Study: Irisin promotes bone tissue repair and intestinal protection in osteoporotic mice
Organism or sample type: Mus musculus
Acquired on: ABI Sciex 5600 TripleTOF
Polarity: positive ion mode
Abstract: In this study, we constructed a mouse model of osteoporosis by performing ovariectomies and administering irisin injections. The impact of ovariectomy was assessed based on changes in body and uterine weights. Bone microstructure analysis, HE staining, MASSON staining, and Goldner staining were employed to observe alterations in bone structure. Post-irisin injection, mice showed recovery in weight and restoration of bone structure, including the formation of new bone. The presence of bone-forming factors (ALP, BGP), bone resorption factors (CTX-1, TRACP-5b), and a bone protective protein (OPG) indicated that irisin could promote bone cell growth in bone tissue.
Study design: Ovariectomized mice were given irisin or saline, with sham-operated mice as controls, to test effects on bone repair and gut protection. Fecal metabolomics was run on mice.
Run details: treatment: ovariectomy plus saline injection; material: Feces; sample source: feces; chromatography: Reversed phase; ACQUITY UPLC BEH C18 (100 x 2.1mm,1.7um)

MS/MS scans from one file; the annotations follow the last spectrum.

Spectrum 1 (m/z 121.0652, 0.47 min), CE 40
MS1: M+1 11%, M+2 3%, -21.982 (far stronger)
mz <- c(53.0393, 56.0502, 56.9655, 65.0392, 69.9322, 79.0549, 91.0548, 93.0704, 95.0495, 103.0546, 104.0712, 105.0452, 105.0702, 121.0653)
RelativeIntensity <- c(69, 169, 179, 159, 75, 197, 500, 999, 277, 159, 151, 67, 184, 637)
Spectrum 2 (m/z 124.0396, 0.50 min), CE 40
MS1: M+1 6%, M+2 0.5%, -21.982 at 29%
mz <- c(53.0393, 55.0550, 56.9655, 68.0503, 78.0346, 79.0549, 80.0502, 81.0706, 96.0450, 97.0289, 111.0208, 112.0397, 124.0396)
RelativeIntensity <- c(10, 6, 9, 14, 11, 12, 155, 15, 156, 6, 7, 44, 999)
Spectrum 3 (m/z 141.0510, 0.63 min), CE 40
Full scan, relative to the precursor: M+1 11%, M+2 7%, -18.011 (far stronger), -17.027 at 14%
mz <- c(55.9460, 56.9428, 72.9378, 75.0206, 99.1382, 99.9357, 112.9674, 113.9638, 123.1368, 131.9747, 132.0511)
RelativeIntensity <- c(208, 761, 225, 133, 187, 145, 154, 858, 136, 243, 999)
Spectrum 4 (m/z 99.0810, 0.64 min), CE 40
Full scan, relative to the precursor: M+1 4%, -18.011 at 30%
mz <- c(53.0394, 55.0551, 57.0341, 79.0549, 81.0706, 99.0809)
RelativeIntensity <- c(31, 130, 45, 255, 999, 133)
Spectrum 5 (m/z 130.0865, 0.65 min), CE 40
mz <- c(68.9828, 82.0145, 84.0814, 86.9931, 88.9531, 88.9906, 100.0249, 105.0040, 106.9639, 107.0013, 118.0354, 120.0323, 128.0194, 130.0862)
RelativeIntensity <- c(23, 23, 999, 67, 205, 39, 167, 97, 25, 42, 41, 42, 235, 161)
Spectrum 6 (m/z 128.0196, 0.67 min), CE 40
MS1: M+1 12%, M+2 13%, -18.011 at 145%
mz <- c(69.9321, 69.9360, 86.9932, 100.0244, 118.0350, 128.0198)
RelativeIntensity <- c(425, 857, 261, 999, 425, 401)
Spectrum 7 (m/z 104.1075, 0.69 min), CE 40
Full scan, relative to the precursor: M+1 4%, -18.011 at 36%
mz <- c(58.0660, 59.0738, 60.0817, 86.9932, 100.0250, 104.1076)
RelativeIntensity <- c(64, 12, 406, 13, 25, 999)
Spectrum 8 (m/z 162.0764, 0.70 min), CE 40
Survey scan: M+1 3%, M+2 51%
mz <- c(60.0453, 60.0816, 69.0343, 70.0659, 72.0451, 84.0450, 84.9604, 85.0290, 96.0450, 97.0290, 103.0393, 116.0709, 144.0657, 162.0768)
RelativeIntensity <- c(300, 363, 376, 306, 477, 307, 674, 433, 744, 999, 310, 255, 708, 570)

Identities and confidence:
1 (121.0652): The ion is C8H9O+.
Peaks:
- 53.0393 C4H5+ loss of C4H4O
- 65.0392 C5H5+ loss of C3H4O
- 79.0549 C6H7+ loss of C2H2O
- 91.0548 C7H7+ loss of CH2O
- 93.0704 C7H9+ loss of CO
- 95.0495 C6H7O+ loss of C2H2
- 103.0546 C8H7+ loss of H2O
- 121.0653 C8H9O+ precursor
2 (124.0396): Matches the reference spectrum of nicotinic acid. Formula C6H5NO2, ion [M+H]+, structure O=C(O)c1cccnc1. Could also be Isonicotinic acid (O=C(O)c1ccncc1). Belongs to Organoheterocyclic compounds / Pyridines and derivatives.
Peaks:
- 53.0393 C4H5+ loss of C2HNO2
- 68.0503 C4H6N+ loss of C2O2
- 78.0346 C5H4N+ loss of CH2O2
- 80.0502 C5H6N+ loss of CO2
- 96.0450 C5H6NO+ loss of CO
- 124.0396 C6H6NO2+ precursor
3 (141.0510): No annotation.
4 (99.0810): C6H11O+; most likely C6H10O as [M+H]+. No structure assigned.
Peaks:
- 55.0551 C4H7+ loss of C2H4O
- 57.0341 C3H5O+ loss of C3H6
- 81.0706 C6H9+ loss of H2O
- 99.0809 C6H11O+ precursor
Ranked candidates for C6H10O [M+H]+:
- 0.18 Cyclohexanone, O=C1CCCCC1
- 0.08 3-methylcyclopentanone, CC1CCC(=O)C1
- 0.07 4-hexen-3-one, CC=CC(=O)CC
- 0.67 not listed
5 (130.0865): The ion is C6H12NO2+. Likely class: Carboxylic acids and derivatives.
Peaks:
- 84.0814 C5H10N+ loss of CH2O2
- 130.0862 C6H12NO2+ precursor
Ranked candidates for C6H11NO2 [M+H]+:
- 0.28 cycloleucine, NC1(C(=O)O)CCCC1
- 0.72 not listed
6 (128.0196): No annotation.
7 (104.1075): Best structure, with high confidence: Choline, C[N+](C)(C)CCO (C5H14NO, [M]+). Likely class: Organonitrogen compounds.
Peaks:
- 58.0660 C3H8N+ dimethyliminium
- 60.0817 C3H10N+ protonated trimethylamine
- 104.1076 C5H14NO+ precursor
Ranked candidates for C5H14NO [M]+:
- 0.93 Choline, C[N+](C)(C)CCO
- 0.07 not listed
8 (162.0764): The ion is C6H12NO4+. Likely class: Organooxygen compounds.
Peaks:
- 60.0453 C2H6NO+ loss of C4H6O3
- 60.0816 C3H10N+ loss of C3H2O4
- 69.0343 C4H5O+ loss of C2H7NO3
- 70.0659 C4H8N+ loss of C2H4O4
- 72.0451 C3H6NO+ loss of C3H6O3
- 84.0450 C4H6NO+ loss of C2H6O3
- 85.0290 C4H5O2+ loss of C2H7NO2
- 96.0450 C5H6NO+ loss of CH6O3
- 97.0290 C5H5O2+ loss of CH7NO2
- 103.0393 C4H7O3+ loss of C2H5NO
- 116.0709 C5H10NO2+ loss of CH2O2
- 144.0657 C6H10NO3+ loss of H2O
- 162.0768 C6H12NO4+ precursor
